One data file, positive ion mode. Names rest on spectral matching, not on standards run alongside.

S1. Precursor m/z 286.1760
strong (>30%): 155.0819 [C7H11N2O2+] 127.0866 [C6H11N2O+] 116.0705 [C5H10NO2+] 86.0966 [C5H12N+] 70.0654 [C4H8N+]
medium (5-30%): 271.7020 251.0947 237.1799 142.1231 [C8H16NO+] 132.8351 128.8733 115.1468 109.1418 72.0812 [C4H10N+]
Call: Likely formula C13H23N3O4 ([M+H]+, ion C13H24N3O4+). tR 1.2 min.
Possible structures for C13H23N3O4 [M+H]+ (probability): Gly-Pro-Ile, CCC(C)C(NC(=O)C1CCCN1C(=O)CN)C(=O)O 0.15 | Gly-Pro-Leu, CC(C)CC(NC(=O)C1CCCN1C(=O)CN)C(=O)O 0.10 | not listed 0.75

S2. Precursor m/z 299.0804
strong (>30%): 163.0424 [C6H11O3S+] 145.0318 [C6H9O2S+] 97.0283 [C5H5O2+] 75.0266 [C3H7S+] 61.0111 [C2H5S+]
medium (5-30%): 137.0458 [C5H5N4O+] 136.0617 116.0707 86.0965 70.0653
weak (<5%): 161.0482 148.0872 103.0211 [C4H7OS+] 87.9911
Call: 5'-Methylthioinosine, C11H14N4O4S, [M+H]+, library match (level 2). SMILES CSCC1OC(n2cnc3c(=O)nc[nH]c32)C(O)C1O. (5-deoxyribonucleosides). tR 1.1 min.

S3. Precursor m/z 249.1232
strong (>30%): 232.0967 [C13H14NO3+ (NH3 lost)] 214.0862 [C13H12NO2+ (H2O + NH3 lost)] 172.0757 [C11H10NO+ (C2H7NO2 lost)] 158.0965 [C11H12N+ (C2H5NO3 lost)] 144.0808 [C10H10N+]
medium (5-30%): 249.1230 [C13H17N2O3+ (precursor)] 233.1007 231.1127 [C13H15N2O2+ (H2O lost)] 196.0755 [C13H10NO+ (2 H2O + NH3 lost)] 188.0700 [C11H10NO2+ (C2H7NO lost)] 168.0807 [C12H10N+ (CH7NO3 lost)] 154.0650 [C11H8N+ (C2H9NO3 lost)]
weak (<5%): 202.0861 [C12H12NO2+ (CH5NO lost)] 170.0961
Call: Likely formula C13H16N2O3 ([M+H]+, ion C13H17N2O3+). tR 1.0 min.
Possible structures for C13H16N2O3 [M+H]+ (probability): 2-amino-3-[2-(2-hydroxyethyl)-1H-indol-3-yl]propanoic acid, NC(Cc1c(CCO)[nH]c2ccccc12)C(=O)O 0.19 | NC(CC12OCCC1Nc1ccccc12)C(=O)O 0.03 | NC(CC12CCOC1Nc1ccccc12)C(=O)O 0.03 | not listed 0.75

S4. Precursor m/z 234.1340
strong (>30%): 128.0707 [C6H10NO2+] 96.0444 [C5H6NO+] 86.0966 [C5H12N+] 74.0604 [C3H8NO+] 72.0811 [C4H10N+]
medium (5-30%): 228.9620 210.9511 170.0813 [C8H12NO3+ (C2H8O2 lost)] 138.0549 [C7H8NO2+ (C3H12O3 lost)] 132.1017 [C6H14NO2+] 100.0758 [C5H10NO+] 95.0602 84.9598 73.0843
Call: Likely formula C10H19NO5 ([M+H]+, ion C10H20NO5+). Class: Carboxylic acids and derivatives. tR 0.9 min.

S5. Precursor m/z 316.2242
strong (>30%): 199.1805 [C11H23N2O+] 86.0965 [C5H12N+]
medium (5-30%): 229.1541 [C11H21N2O3+ (C4H9NO lost)] 227.1753 [C12H23N2O2+ (C3H7NO2 lost)] 216.1230 [C10H18NO4+] 203.1393 [C9H19N2O3+] 157.0973 [C7H13N2O2+] 116.0708 [C5H10NO2+] 70.0655 [C4H8N+]
weak (<5%): 200.1823 173.1284 84.0809 69.0703
Call: Likely formula C15H29N3O4 ([M+H]+, ion C15H30N3O4+). Class: Polypeptides. tR 1.1 min.
Possible structures for C15H29N3O4 [M+H]+ (probability): Ile-Ile-Ala, CCC(C)C(N)C(=O)NC(C(=O)NC(C)C(=O)O)C(C)CC 0.09 | Leu-Leu-Ala, CC(C)CC(N)C(=O)NC(CC(C)C)C(=O)NC(C)C(=O)O 0.06 | Ile-Leu-Ala, CCC(C)C(N)C(=O)NC(CC(C)C)C(=O)NC(C)C(=O)O 0.06 | Leu-Ile-Ala, CCC(C)C(NC(=O)C(N)CC(C)C)C(=O)NC(C)C(=O)O 0.05 | not listed 0.74

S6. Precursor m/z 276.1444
strong (>30%): 230.1389 [C11H20NO4+ (CH2O2 lost)] 144.1019 [C7H14NO2+] 98.0965 [C6H12N+]
medium (5-30%): 253.8825 166.0861 [C9H12NO2+] 159.0917 144.0809 [C10H10N+] 120.0808 [C8H10N+] 116.1068 [C6H14NO+] 86.0965 [C5H12N+] 84.0445 [C4H6NO+]
weak (<5%): 259.1070 84.0811 [C5H10N+] 69.0701 [C5H9+]
Call: Likely formula C12H21NO6 ([M+H]+, ion C12H22NO6+). Class: Carboxylic acids and derivatives. tR 1.0 min.

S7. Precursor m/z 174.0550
strong (>30%): 174.0550 [C10H8NO2+ (precursor)] 146.0601 [C9H8NO+ (CO lost)]
medium (5-30%): 156.1022 151.9373 150.0143 147.0636 122.0193
weak (<5%): 148.9768 132.0038
Call: Likely formula C10H7NO2 ([M+H]+, ion C10H8NO2+). tR 1.1 min.
Possible structures for C10H7NO2 [M+H]+ (probability): 2-quinolinecarboxylic acid, O=C(O)c1ccc2ccccc2n1 0.38 | not listed 0.62

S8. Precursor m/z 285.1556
strong (>30%): 285.1546 [C12H21N4O4+ (precursor)]
medium (5-30%): 116.0708 [C5H10NO2+] 86.0965 [C5H12N+] 70.0655 [C4H8N+]
weak (<5%): 267.1453 [C12H19N4O3+ (H2O lost)] 131.9742 127.0871 [C6H11N2O+] 84.0899 74.0605 [C3H8NO+] 72.0812 [C4H10N+] 56.9883 56.0748
Call: Likely formula C12H20N4O4 ([M+H]+, ion C12H21N4O4+). tR 1.0 min.

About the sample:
Source: Rattus norvegicus
Acquired on: maXis
Method: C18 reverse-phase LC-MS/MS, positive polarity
Material: feces
Project: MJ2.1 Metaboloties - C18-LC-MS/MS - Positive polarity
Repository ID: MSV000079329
